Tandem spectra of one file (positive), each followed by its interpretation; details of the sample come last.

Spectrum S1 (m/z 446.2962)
Abundant (> 33 %): 89.060 [C4H9O2+]; 133.086 [C6H13O3+] | Less abundant (8–33 %): 177.112 [C8H17O4+] | Low abundance (≤ 8 %): 59.050 [C3H7O+]; 87.044 [C4H7O2+]; 103.076 [C5H11O2+]; 429.271
Annotation: Ion C19H44NO10+, likely [M+NH4]+ of C19H40O10; structure open. Retention 170 s.
Candidates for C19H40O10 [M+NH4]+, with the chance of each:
nonaethylene glycol monomethyl ether, COCCOCCOCCOCCOCCOCCOCCOCCOCCO 30%
OCCOCCOCCCOCCOCCOCCOCCOCCOCCO (in silico) 3%
not listed 67%

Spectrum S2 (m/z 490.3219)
Abundant (> 33 %): 89.060 [C4H9O2+]; 133.086 [C6H13O3+] | Less abundant (8–33 %): 87.044 [C4H7O2+]; 150.091 [C9H12NO+]; 177.112 [C8H17O4+] | Low abundance (≤ 8 %): 85.883; 89.946; 95.918; 105.074; 138.816; 147.857; 156.102 [C8H14NO2+]; 366.825
Annotation: Ion C21H48NO11+, likely [M+NH4]+ of C21H44O11; structure open. Retention 179 s.
Candidates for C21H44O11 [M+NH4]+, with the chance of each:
COCCOCCOCCOCCOCCOCCOCCOCCOCCOCCO 30%
OCCOCCOCCOCCOCCCOCCOCCOCCOCCOCCO (in silico) 3%
CC(O)COCCOCCOCCOCCOCCOCCOCCOCCOCCO 3%
not listed 64%

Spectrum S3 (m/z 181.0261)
Abundant (> 33 %): 181.026 [precursor] | Less abundant (8–33 %): 83.049 [C5H7O+]; 124.112 | Low abundance (≤ 8 %): 55.055 [C4H7+]; 65.039 [C5H5+]; 71.049 [C4H7O+]; 84.032; 98.984 [H4O4P+]; 116.972; 119.938; 144.001; 151.015 [C4H8O4P+]; 158.017; 159.125
Annotation: Ion formula C5H10O5P+; adduct and structure open. Retention 21 s.
Candidates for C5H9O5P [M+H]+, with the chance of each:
O=P12OCC(CO)(CO1)CO2 30%
O=P1(O)OCC2(COC2)CO1 (in silico) 6%
not listed 64%

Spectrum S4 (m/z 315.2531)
Abundant (> 33 %): 67.055 [C5H7+]; 81.070 [C6H9+]; 95.086 [C7H11+]; 109.101 [C8H13+]; 261.222 [C18H29O+]; 279.232 [C18H31O2+] | Less abundant (8–33 %): 69.070 [C5H9+]; 93.070 [C7H9+]; 107.086 [C8H11+]; 121.101 [C9H13+]; 123.117 [C9H15+]; 135.117 [C10H15+]; 161.133 [C12H17+]; 243.211 [C18H27+]
Annotation: Ion C18H35O4+, likely [M+H]+ of C18H34O4; structure open. Retention 262 s.
Candidates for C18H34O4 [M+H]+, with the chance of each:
18-hydroxy-(9,10)-epoxy-octadecanoate, O=C(O)CCCCCCCC1OC1CCCCCCCCO 10%
not listed 90%

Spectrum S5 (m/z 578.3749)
Abundant (> 33 %): 89.060 [C4H9O2+]; 133.086 [C6H13O3+] | Less abundant (8–33 %): 87.044 [C4H7O2+]; 177.112 [C8H17O4+] | Low abundance (≤ 8 %): 55.973; 56.960; 80.043; 130.118; 131.070 [C6H11O3+]; 173.145; 220.754; 284.079; 451.751
Annotation: Ion C25H56NO13+, likely [M+NH4]+ of C25H52O13; structure open. Retention 188 s.
Candidates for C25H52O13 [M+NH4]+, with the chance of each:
COCCOCCOCCOCCOCCOCCOCCOCCOCCOCCOCCOCCO 19%
CC(O)COCCOCCOCCOCCOCCOCCOCCOCCOCCOCCOCCO 11%
not listed 70%

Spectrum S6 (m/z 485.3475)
Abundant (> 33 %): 67.055 [C5H7+]; 81.070 [C6H9+]; 95.085 [C7H11+]; 97.101 [C7H13+]; 109.101 [C8H13+]; 121.101 [C9H13+]; 125.096 [C8H13O+]; 485.346 [precursor] | Less abundant (8–33 %): 69.070 [C5H9+]; 83.085 [C6H11+]; 107.086 [C8H11+]; 189.112 [C9H17O4+]; 261.220 [C18H29O+]; 279.231 [C18H31O2+]
Annotation: Ion C27H49O7+; neutral C27H48O7, RDBE 4; structure open. Retention 323 s.

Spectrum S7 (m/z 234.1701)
Abundant (> 33 %): 58.066 [C3H8N+]; 59.050 [C3H7O+]; 118.086 [C5H12NO2+]; 234.170 [precursor] | Less abundant (8–33 %): 84.960; 100.076 [C5H10NO+]; 101.060 [C5H9O2+] | Low abundance (≤ 8 %): 55.030; 57.034 [C3H5O+]
Annotation: Ion formula C11H24NO4+; adduct and structure open. Retention 34 s.

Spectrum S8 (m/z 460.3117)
Abundant (> 33 %): 89.060 [C4H9O2+]; 133.086 [C6H13O3+] | Less abundant (8–33 %): 59.050 [C3H7O+]; 102.092; 103.075 [C5H11O2+]; 147.101 [C7H15O3+]; 177.112 [C8H17O4+] | Low abundance (≤ 8 %): 87.044 [C4H7O2+]; 91.865; 154.839; 191.127 [C9H19O4+]; 223.199
Annotation: Ion C20H46NO10+, likely [M+NH4]+ of C20H42O10; structure open. Retention 184 s.
Candidates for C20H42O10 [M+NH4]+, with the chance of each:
CC(O)COC(C)COCCOCCOCCOCCOCCOCCOCCO (in silico) 9%
CC(CO)OCC(C)OCCOCCOCCOCCOCCOCCOCCO (in silico) 6%
not listed 85%

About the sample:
Source given for the study: environmental samples
Acquired on: Q Exactive
Study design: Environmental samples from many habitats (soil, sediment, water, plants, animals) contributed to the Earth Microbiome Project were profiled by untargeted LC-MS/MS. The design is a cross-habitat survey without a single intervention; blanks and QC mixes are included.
Run details: method: C18 reversed-phase, positive mode, Q Exactive DDA; material: permafrost soil
Data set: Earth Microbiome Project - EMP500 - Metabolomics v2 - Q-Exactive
